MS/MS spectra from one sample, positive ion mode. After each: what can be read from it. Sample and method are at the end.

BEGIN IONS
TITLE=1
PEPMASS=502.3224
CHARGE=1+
84.045 3
86.097 20
87.045 100 C4H7O2+
89.060 21 C4H9O2+
110.072 3
120.081 4
129.102 3
131.070 3
133.086 17
157.134 4
159.113 4
177.112 5 C8H17O4+
187.108 3
201.123 3
219.122 4
254.150 3
457.264 7
502.327 10 C22H48NO11+ (precursor)
END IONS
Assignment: Ion C22H48NO11+, likely [M+NH4]+ of C22H44O11; structure open. (p = 0.93). It comes off at 4.7 min.
Ranked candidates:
- CCOCCOCCOCCOCCOCCOCCOCCOCCOCCOC(C)=O as [M+NH4]+: 42%
- NCCOCCOCCOCCOCCOCCOCCOCCOCCOCCOCCO as [M+H]+: 20%
- CC(C)(C)OC(=O)COCCOCCOCCOCCOCCOCCOCCOCCO as [M+NH4]+: 4%
- C=COCCOCCOCCOCCOCCOCCOCCOCCOCCOCCO as [M+NH4]+: 4%
- not listed: 30%

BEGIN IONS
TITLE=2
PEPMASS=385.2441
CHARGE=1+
86.097 24 C5H12N+
127.087 29 C6H11N2O+
129.103 14 C6H13N2O+
155.082 100 C7H11N2O2+
157.097 6 C7H13N2O2+
169.134 26 C9H17N2O+
183.149 60 C10H19N2O+
197.129 10 C10H17N2O2+
211.144 24 C11H19N2O2+
215.139 7 C10H19N2O3+
226.155 9 C11H20N3O2+
229.155 9 C11H21N2O3+
231.170 8 C11H23N2O3+
254.150 35 C12H20N3O3+
268.165 7 C13H22N3O3+
272.159 5
288.191 7 C13H26N3O4+
385.247 35 C18H33N4O5+ (precursor)
END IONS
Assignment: Ion C18H33N4O5+, likely [M+H]+ of C18H32N4O5; structure open. (p = 0.99). It comes off at 3.8 min.

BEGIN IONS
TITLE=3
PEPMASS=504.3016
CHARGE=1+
84.045 2
86.097 11
87.045 8 C4H7O2+
89.060 100 C4H9O2+
104.107 2
117.055 5 C5H9O3+
120.081 3
131.070 3
133.086 64
177.112 15 C8H17O4+
183.150 2
205.107 10 C9H17O5+
221.138 2
274.118 4
283.176 2
302.114 4
459.280 8 C20H43O11+
487.276 4 C21H43O12+
END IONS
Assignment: Ion C21H46NO12+, likely [M+NH4]+ of C21H42O12; structure open. (p = 0.97). It comes off at 4.6 min.
Ranked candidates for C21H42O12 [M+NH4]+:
- O=C(O)CCOCCOCCOCCOCCOCCOCCOCCOCCOCCO: 15%
- COC(=O)COCCOCCOCCOCCOCCOCCOCCOCCOCCO: 7%
- not listed: 78%

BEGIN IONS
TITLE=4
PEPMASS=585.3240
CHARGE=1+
86.097 44 C5H12N+
132.102 11 C6H14NO2+
167.082 28 C8H11N2O2+
184.108 22 C8H14N3O2+
195.077 14 C9H11N2O3+
212.103 100 C9H14N3O3+
215.139 10 C10H19N2O3+
216.098 10 C8H14N3O4+
226.082 15 C9H12N3O4+
244.093 21 C9H14N3O5+
313.151 9
324.119 16
339.167 11 C15H23N4O5+
341.146 78 C14H21N4O6+
357.176 14
409.208 13 C19H29N4O6+
426.234 9
454.230 37 C20H32N5O7+
END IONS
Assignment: Ion C26H45N6O9+, likely [M+H]+ of C26H44N6O9; structure open. Class: Polypeptides. (p = 1.00). It comes off at 4.4 min.

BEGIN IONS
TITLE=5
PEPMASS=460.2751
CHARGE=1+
86.097 6
87.045 7 C4H7O2+
89.060 100 C4H9O2+
117.055 14 C5H9O3+
120.081 2
131.070 2
133.086 74
161.081 3
177.112 19 C8H17O4+
205.107 8 C9H17O5+
221.138 3
283.175 2
327.201 2
371.228 2
415.254 13 C18H39O10+
443.248 6 C19H39O11+
END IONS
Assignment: Ion C19H42NO11+, likely [M+NH4]+ of C19H38O11; structure open. (p = 0.94). It comes off at 4.4 min.
Ranked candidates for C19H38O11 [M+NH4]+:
- O=COCCOCCOCCOCCOCCOCCOCCOCCOCCO (in silico): 18%
- O=C(O)CCOCCOCCOCCOCCOCCOCCOCCOCCO: 12%
- not listed: 70%

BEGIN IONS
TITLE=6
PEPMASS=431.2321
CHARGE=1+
86.097 100 C5H12N+
141.102 51 C7H13N2O+
143.118 15 C7H15N2O+
150.058 6 C5H12NO2S+
157.134 6 C8H17N2O+
169.097 50 C8H13N2O2+
171.113 8 C8H15N2O2+
183.149 26 C10H19N2O+
201.123 24 C9H17N2O3+
203.139 11 C9H19N2O3+
211.144 15 C11H19N2O2+
229.118 16 C10H17N2O4+
243.134 8 C11H19N2O4+
261.144 8 C11H21N2O5+
263.142 13 C11H23N2O3S+
282.181 14 C14H24N3O3+
360.195 13
431.233 16 C19H35N4O5S+ (precursor)
END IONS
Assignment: Ion C19H35N4O5S+, likely [M+H]+ of C19H34N4O5S; structure open. (p = 0.98). It comes off at 3.8 min.
Ranked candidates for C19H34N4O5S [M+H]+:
- CSCCC(NC(=O)C(CC(C)C)NC(=O)C1CCCN1C(=O)C(C)N)C(=O)O (in silico): 10%
- CCC(C)C(NC(=O)C1CCCN1C(=O)C(C)N)C(=O)NC(CCSC)C(=O)O (in silico): 3%
- not listed: 87%

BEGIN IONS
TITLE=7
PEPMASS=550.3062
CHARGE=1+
84.045 2
86.097 6
87.045 4 C4H7O2+
89.060 100 C4H9O2+
133.086 74
136.076 2
141.102 6
169.097 8
169.134 2
177.112 23 C8H17O4+
187.144 3
201.123 3
221.139 3
283.175 5 C12H27O7+
327.202 4
371.228 56 C16H35O9+
END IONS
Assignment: Ion C22H48NO14+, likely [M+NH4]+ of C22H44O14; structure open. (p = 0.97). It comes off at 3.2 min.
Ranked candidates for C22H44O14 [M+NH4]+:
- OCCOCCOCCOCCOCCOCCOCCOCCOC1OC(CO)C(O)C(O)C1O (in silico): 20%
- not listed: 80%

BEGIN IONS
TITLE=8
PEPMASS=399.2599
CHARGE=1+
84.045 2
84.081 2
86.097 62 C5H12N+
98.061 7 C5H8NO+
110.072 3
126.055 4
169.134 78 C9H17N2O+
183.149 100 C10H19N2O+
185.165 4 C10H21N2O+
189.123 4
197.129 71 C10H17N2O2+
203.139 23 C9H19N2O3+
211.144 58 C11H19N2O2+
213.160 3
286.176 7 C13H24N3O4+
300.192 56 C14H26N3O4+
310.212 18 C16H28N3O3+
399.261 39 C19H35N4O5+ (precursor)
END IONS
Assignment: Ion C19H35N4O5+, likely [M+H]+ of C19H34N4O5; structure open. Class: Polypeptides. (p = 1.00). It comes off at 3.3 min.
Ranked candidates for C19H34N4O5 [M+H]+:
- CCC(C)C(NC(=O)C1CCCN1C(=O)C(N)C(C)C)C(=O)NC(C)C(=O)O (in silico): 6%
- CC(C)CC(NC(=O)C1CCCN1C(=O)C(N)C(C)C)C(=O)NC(C)C(=O)O (in silico): 6%
- not listed: 88%

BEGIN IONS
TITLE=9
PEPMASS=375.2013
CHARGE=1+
79.055 19 C6H7+
81.034 59 C5H5O+
99.044 100 C5H7O2+
105.070 26 C8H9+
107.086 35 C8H11+
121.101 21
129.055 16 C6H9O3+
131.070 67 C6H11O3+
131.086 62 C10H11+
133.101 23
141.055 41 C7H9O3+
145.101 26 C11H13+
149.096 64 C10H13O+
159.065 19 C7H11O4+
161.096 22 C11H13O+
191.107 25 C12H15O2+
271.133 19 C17H19O3+
289.143 19 C17H21O4+
END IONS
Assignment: Best ion formula, uncertain: C18H31O8+. (p = 0.82). It comes off at 4.6 min.

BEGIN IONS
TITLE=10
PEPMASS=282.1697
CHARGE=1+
91.055 37 C7H7+
98.061 7 C5H8NO+
99.044 8 C5H7O2+
105.070 28 C8H9+
117.070 7 C9H9+
120.081 13 C8H10N+
133.065 13 C9H9O+
150.091 25 C9H12NO+
169.101 9 C13H13+
183.117 9 C14H15+
193.101 9 C15H13+
210.128 9 C15H16N+
211.112 16 C15H15O+
228.138 36 C15H18NO+
229.122 12 C15H17O2+
246.149 43 C15H20NO2+
264.159 64 C15H22NO3+
282.170 100 C15H24NO4+ (precursor)
END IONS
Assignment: Ion C15H24NO4+, likely [M+H]+ of C15H23NO4; structure open. (p = 0.99). It comes off at 3.3 min.

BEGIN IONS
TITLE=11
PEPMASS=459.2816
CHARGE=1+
86.097 100 C5H12N+
89.060 5 C4H9O2+
132.102 3
133.086 3
169.097 7 C8H13N2O2+
183.113 3
187.108 9 C8H15N2O3+
201.123 35 C9H17N2O3+
215.103 16 C9H15N2O4+
229.118 18 C10H17N2O4+
231.170 8 C11H23N2O3+
245.186 20 C12H25N2O3+
282.181 2
328.187 6 C15H26N3O5+
342.202 2
END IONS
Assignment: Ion C21H39N4O7+, likely [M+H]+ of C21H38N4O7; structure open. (p = 0.93). It comes off at 4.9 min.

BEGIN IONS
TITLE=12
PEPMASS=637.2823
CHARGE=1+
86.097 7 C5H12N+
87.045 9 C4H7O2+
88.040 12 C3H6NO2+
89.060 18 C4H9O2+
133.086 14
141.066 11 C6H9N2O2+
143.118 13 C7H15N2O+
159.076 74 C6H11N2O3+
171.113 7 C8H15N2O2+
187.071 83 C7H11N2O4+
230.114 8 C9H16N3O4+
286.103 8 C11H16N3O6+
286.139 9
302.098 100 C11H16N3O7+
373.135 67 C14H21N4O8+
427.182 7 C18H27N4O8+
444.210 8 C18H30N5O8+
472.204 16 C19H30N5O9+
END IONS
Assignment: Ion C28H41N6O11+, likely [M+H]+ of C28H40N6O11; structure open. Class: Polypeptides. (p = 1.00). It comes off at 4.3 min.
Ranked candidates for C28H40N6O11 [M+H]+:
- CC(NC(=O)C(N)CC(=O)O)C(=O)NC(CC(=O)O)C(=O)NC(C)C(=O)NC(C(=O)NC(Cc1ccccc1)C(=O)O)C(C)C (in silico): 12%
- not listed: 88%

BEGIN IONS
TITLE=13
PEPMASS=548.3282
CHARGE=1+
86.097 8
87.045 10 C4H7O2+
89.060 100 C4H9O2+
117.055 5 C5H9O3+
117.091 2
120.081 3
131.070 3
133.086 63
161.081 2
177.112 15 C8H17O4+
183.149 3
205.107 10 C9H17O5+
211.145 2
221.139 2
283.175 2
503.306 5 C22H47O12+
531.300 3
END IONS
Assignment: Ion C23H50NO13+, likely [M+NH4]+ of C23H46O13; structure open. Class: Carboxylic acids and derivatives. (p = 0.98). It comes off at 4.8 min.
Ranked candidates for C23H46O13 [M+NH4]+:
- O=C(O)CCOCCOCCOCCOCCOCCOCCOCCOCCOCCOCCO: 20%
- COC(=O)COCCOCCOCCOCCOCCOCCOCCOCCOCCOCCO: 12%
- O=COCCOCCOCCOCCOCCOCCOCCOCCOCCOCCOCCO (in silico): 11%
- not listed: 57%

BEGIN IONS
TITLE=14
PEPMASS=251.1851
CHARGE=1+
95.050 12 C6H7O+
99.081 5 C6H11O+
109.065 5 C7H9O+
117.091 100 C6H13O2+
121.101 11
123.081 5
145.101 5
149.096 5 C10H13O+
151.075 5
163.112 5 C11H15O+
167.107 6 C10H15O2+
173.096 6
175.132 16 C9H19O3+
187.112 5
191.106 5
193.084 27
233.115 9
251.183 21 C12H27O5+ (precursor)
END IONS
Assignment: Ion C12H27O5+, likely [M+H]+ of C12H26O5; structure open. (p = 0.98). It comes off at 4.4 min.
Ranked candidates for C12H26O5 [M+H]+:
- Tetrapropylene glycol, CC(O)COC(C)COC(C)COC(C)CO: 16%
- 3-[3-[3-(3-hydroxypropoxy)propoxy]propoxy]propan-1-ol, OCCCOCCCOCCCOCCCO: 7%
- CC(O)COC(C)COCC(C)OCC(C)O: 6%
- CC(O)COCC(C)OC(C)COCC(C)O: 4%
- not listed: 67%

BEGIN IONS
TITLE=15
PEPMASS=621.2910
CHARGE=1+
86.097 42 C5H12N+
101.071 13 C4H9N2O+
140.071 20 C7H10NO2+
150.058 48 C5H12NO2S+
168.065 11 C8H10NO3+
171.113 40 C8H15N2O2+
185.092 13 C8H13N2O3+
197.128 12 C10H17N2O2+
203.103 72 C8H15N2O4+
212.103 11 C9H14N3O3+
213.087 10 C9H13N2O4+
221.095 21 C8H17N2O3S+
231.097 100 C9H15N2O5+
242.150 21 C11H20N3O3+
344.181 12
391.201 21 C16H31N4O5S+
454.229 12
472.240 10 C20H34N5O8+
END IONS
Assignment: Ion C25H45N6O10S+, likely [M+H]+ of C25H44N6O10S; structure open. (p = 0.99). It comes off at 3.9 min.

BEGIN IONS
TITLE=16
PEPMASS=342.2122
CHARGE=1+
84.045 22
84.081 34
86.097 48
87.045 70 C4H7O2+
89.060 67 C4H9O2+
90.055 24
103.039 100 C4H7O3+
110.072 44
120.081 20
129.103 41
131.070 30 C6H11O3+
133.086 39
283.161 18
297.154 82 C12H25O8+
307.120 18
324.108 16
325.134 22
342.211 29 C14H32NO8+ (precursor)
END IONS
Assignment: Ion formula C14H32NO8+; adduct and structure open. (p = 0.96). It comes off at 2.9 min.

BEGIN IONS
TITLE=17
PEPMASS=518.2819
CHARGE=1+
86.097 67 C5H12N+
101.071 16 C4H9N2O+
129.102 9 C6H13N2O+
132.102 13 C6H14NO2+
143.118 77 C7H15N2O+
159.077 13 C6H11N2O3+
159.113 16 C7H15N2O2+
171.113 31 C8H15N2O2+
173.128 37 C8H17N2O2+
187.072 10 C7H11N2O4+
187.108 13 C8H15N2O3+
187.144 100 C9H19N2O2+
201.123 21 C9H17N2O3+
215.139 33 C10H19N2O3+
272.160 35 C12H22N3O4+
316.150 11 C13H22N3O6+
357.249 13
385.245 8
END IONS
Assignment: Ion C22H40N5O9+, likely [M+H]+ of C22H39N5O9; structure open. (p = 0.93). It comes off at 3.6 min.

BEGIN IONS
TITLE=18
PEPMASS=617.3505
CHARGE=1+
84.081 57 C5H10N+
86.097 41 C5H12N+
89.060 100 C4H9O2+
129.102 65 C6H13N2O+
132.102 13 C6H14NO2+
133.086 75
177.112 17 C8H17O4+
209.092 18 C10H13N2O3+
215.139 20 C10H19N2O3+
226.119 31 C10H16N3O3+
244.129 25 C10H18N3O4+
286.140 11 C12H20N3O5+
355.161 18
373.172 28 C15H25N4O7+
486.256 20 C21H36N5O8+
503.306 63 C18H43N6O10+
520.333 45
617.353 52 C27H49N6O10+ (precursor)
END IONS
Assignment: Ion C27H49N6O10+, likely [M+H]+ of C27H48N6O10; structure open. (p = 0.98). It comes off at 3.8 min.

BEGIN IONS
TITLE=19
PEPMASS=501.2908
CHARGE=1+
87.045 100 C4H7O2+
89.060 19 C4H9O2+
131.070 3
133.086 10
END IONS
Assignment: Ion formula C22H45O12+; adduct and structure open. (p = 0.95). It comes off at 4.9 min.

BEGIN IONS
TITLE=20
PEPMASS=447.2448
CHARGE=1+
84.045 2
86.097 100 C5H12N+
102.055 2
120.066 4 C4H10NO3+
143.118 3
169.097 11 C8H13N2O2+
173.129 3
183.113 3
187.108 12 C8H15N2O3+
201.123 17 C9H17N2O3+
215.103 23 C9H15N2O4+
215.138 12
219.134 2
229.118 6 C10H17N2O4+
233.150 21 C10H21N2O4+
328.186 5
330.167 6 C14H24N3O6+
429.235 5 C19H33N4O7+
END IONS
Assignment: Ion C19H35N4O8+, likely [M+H]+ of C19H34N4O8; structure open. (p = 0.99). It comes off at 3.1 min.

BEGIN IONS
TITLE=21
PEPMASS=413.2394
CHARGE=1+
84.045 6 C4H6NO+
84.081 9 C5H10N+
86.097 35 C5H12N+
98.060 9 C5H8NO+
110.072 8 C5H8N3+
116.071 58 C5H10NO2+
129.102 5 C6H13N2O+
130.050 8 C5H8NO3+
157.097 43 C7H13N2O2+
183.149 29 C10H19N2O+
185.092 100 C8H13N2O3+
203.103 46 C8H15N2O4+
211.144 30 C11H19N2O2+
213.087 5 C9H13N2O4+
229.155 13 C11H21N2O3+
298.176 19 C14H24N3O4+
300.155 43 C13H22N3O5+
413.242 37 C19H33N4O6+ (precursor)
END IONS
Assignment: Ion C19H33N4O6+, likely [M+H]+ of C19H32N4O6; structure open. (p = 1.00). It comes off at 3.1 min.
Ranked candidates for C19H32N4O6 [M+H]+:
- CC(C)CC(N)C(=O)N1CCCC1C(=O)NC(CO)C(=O)N1CCCC1C(=O)O (in silico): 7%
- CCC(C)C(N)C(=O)N1CCCC1C(=O)NC(CO)C(=O)N1CCCC1C(=O)O (in silico): 7%
- not listed: 86%

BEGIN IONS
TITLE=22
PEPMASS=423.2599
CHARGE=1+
84.045 3
84.081 3
86.097 9 C5H12N+
98.061 54 C5H8NO+
116.071 2
120.081 4
126.055 51 C6H8NO2+
129.102 3
136.076 2
167.118 13 C9H15N2O+
183.150 3
195.113 23 C10H15N2O2+
213.124 3
229.155 100 C11H21N2O3+
326.207 77 C16H28N3O4+
423.261 56 C21H35N4O5+ (precursor)
END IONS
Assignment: Ion C21H35N4O5+, likely [M+H]+ of C21H34N4O5; structure open. (p = 0.99). It comes off at 3.6 min.
Ranked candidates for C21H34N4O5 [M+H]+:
- CCC(C)C(NC(=O)C1CCCN1C(=O)C1CCCN1C(=O)C1CCCN1)C(=O)O (in silico): 14%
- CC(C)CC(NC(=O)C1CCCN1C(=O)C1CCCN1C(=O)C1CCCN1)C(=O)O (in silico): 7%
- not listed: 79%

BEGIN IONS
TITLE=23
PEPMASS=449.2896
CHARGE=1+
86.097 6
105.070 6 C8H9+
117.070 4
119.086 8 C9H11+
121.101 3
128.062 4
129.070 4 C10H9+
131.086 9 C10H11+
142.078 3
143.086 16 C11H11+
144.093 11 C11H12+•
145.101 3
156.093 20 C12H12+•
159.117 86 C12H15+
163.112 6 C11H15O+
171.117 9 C13H15+
189.127 98 C13H17O+
207.138 100 C13H19O2+
END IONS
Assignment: Ion formula C26H41O6+; adduct and structure open. (p = 0.94). It comes off at 4.3 min.

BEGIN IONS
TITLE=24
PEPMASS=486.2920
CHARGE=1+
86.097 25 C5H12N+
141.102 65 C7H13N2O+
169.097 100 C8H13N2O2+
169.134 26 C9H17N2O+
185.165 14 C10H21N2O+
197.128 23 C10H17N2O2+
213.087 4
213.160 7 C11H21N2O2+
219.134 7 C9H19N2O4+
240.170 5 C12H22N3O2+
250.155 6 C13H20N3O2+
268.165 60 C13H22N3O3+
272.124 4
310.212 8
353.255 20
381.250 20 C19H33N4O4+
415.257 5
486.297 17 C22H40N5O7+ (precursor)
END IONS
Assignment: Ion C22H40N5O7+, likely [M+H]+ of C22H39N5O7; structure open. (p = 0.93). It comes off at 3.0 min.

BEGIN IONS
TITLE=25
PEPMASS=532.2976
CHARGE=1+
84.045 7 C4H6NO+
86.097 49 C5H12N+
101.071 13 C4H9N2O+
102.055 5 C4H8NO2+
130.050 8 C5H8NO3+
142.123 5 C8H16NO+
143.118 49 C7H15N2O+
148.060 50 C5H10NO4+
171.113 19 C8H15N2O2+
187.144 100 C9H19N2O2+
201.123 7 C9H17N2O3+
215.139 34 C10H19N2O3+
261.145 7 C11H21N2O5+
272.160 35 C12H22N3O4+
318.166 12 C13H24N3O6+
357.249 11
385.245 7
532.303 4 C23H42N5O9+ (precursor)
END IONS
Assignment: Ion C23H42N5O9+, likely [M+H]+ of C23H41N5O9; structure open. (p = 0.97). It comes off at 3.9 min.

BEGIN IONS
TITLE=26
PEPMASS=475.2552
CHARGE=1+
86.097 56 C5H12N+
98.060 10 C5H8NO+
116.071 49 C5H10NO2+
126.055 6 C6H8NO2+
136.076 100 C8H10NO+
169.134 72 C9H17N2O+
187.144 15 C9H19N2O2+
197.128 85 C10H17N2O2+
201.123 23 C9H17N2O3+
215.139 17 C10H19N2O3+
229.119 9 C10H17N2O4+
233.128 78 C13H17N2O2+
247.130 7 C10H19N2O5+
261.123 47
279.134 46 C14H19N2O4+
360.192 37 C19H26N3O4+
376.187 19 C19H26N3O5+
475.257 47 C24H35N4O6+ (precursor)
END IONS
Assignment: Ion C24H35N4O6+, likely [M+H]+ of C24H34N4O6; structure open. Class: Polypeptides. (p = 0.98). It comes off at 3.7 min.
Ranked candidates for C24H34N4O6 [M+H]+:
- CC(C)C(N)C(=O)N1CCCC1C(=O)NC(Cc1ccc(O)cc1)C(=O)N1CCCC1C(=O)O (in silico): 23%
- not listed: 77%

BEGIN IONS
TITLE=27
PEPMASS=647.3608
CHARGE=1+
84.045 4 C4H6NO+
86.097 39 C5H12N+
87.056 4 C3H7N2O+
102.055 10 C4H8NO2+
173.128 100 C8H17N2O2+
183.113 12 C9H15N2O2+
185.165 9 C10H21N2O+
201.123 78 C9H17N2O3+
213.160 6 C11H21N2O2+
219.134 5 C9H19N2O4+
229.118 11 C10H17N2O4+
243.134 5 C11H19N2O4+
312.155 4
330.166 51
401.239 7
411.224 7
429.234 33
542.319 6 C25H44N5O8+
END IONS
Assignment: Ion C28H51N6O11+, likely [M+H]+ of C28H50N6O11; structure open. (p = 1.00). It comes off at 4.2 min.

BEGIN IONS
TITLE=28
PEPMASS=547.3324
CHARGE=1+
87.045 12 C4H7O2+
89.060 100 C4H9O2+
131.070 3
133.086 55
177.112 10 C8H17O4+
END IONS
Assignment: Ion formula C24H51O13+; adduct and structure open. (p = 0.99). It comes off at 4.4 min.

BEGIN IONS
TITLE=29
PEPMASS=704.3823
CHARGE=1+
84.081 100 C5H10N+
86.097 45 C5H12N+
129.102 61 C6H13N2O+
195.113 11 C10H15N2O2+
205.097 8 C11H13N2O2+
209.092 19 C10H13N2O3+
215.139 20 C10H19N2O3+
226.119 32 C10H16N3O3+
240.134 10 C11H18N3O3+
243.134 12 C11H19N2O4+
244.129 24 C10H18N3O4+
286.139 10
355.161 22
373.172 28
399.224 9
486.256 22
599.340 26 C27H47N6O9+
704.384 47 C30H54N7O12+ (precursor)
END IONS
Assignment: Ion C30H54N7O12+, likely [M+H]+ of C30H53N7O12; structure open. (p = 1.00). It comes off at 3.3 min.

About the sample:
Source given for the study: environmental samples
MS platform: Q Exactive
Method: positive mode
Extract: PPL solid-phase extraction
Material: seawater dissolved organic matter
Dataset: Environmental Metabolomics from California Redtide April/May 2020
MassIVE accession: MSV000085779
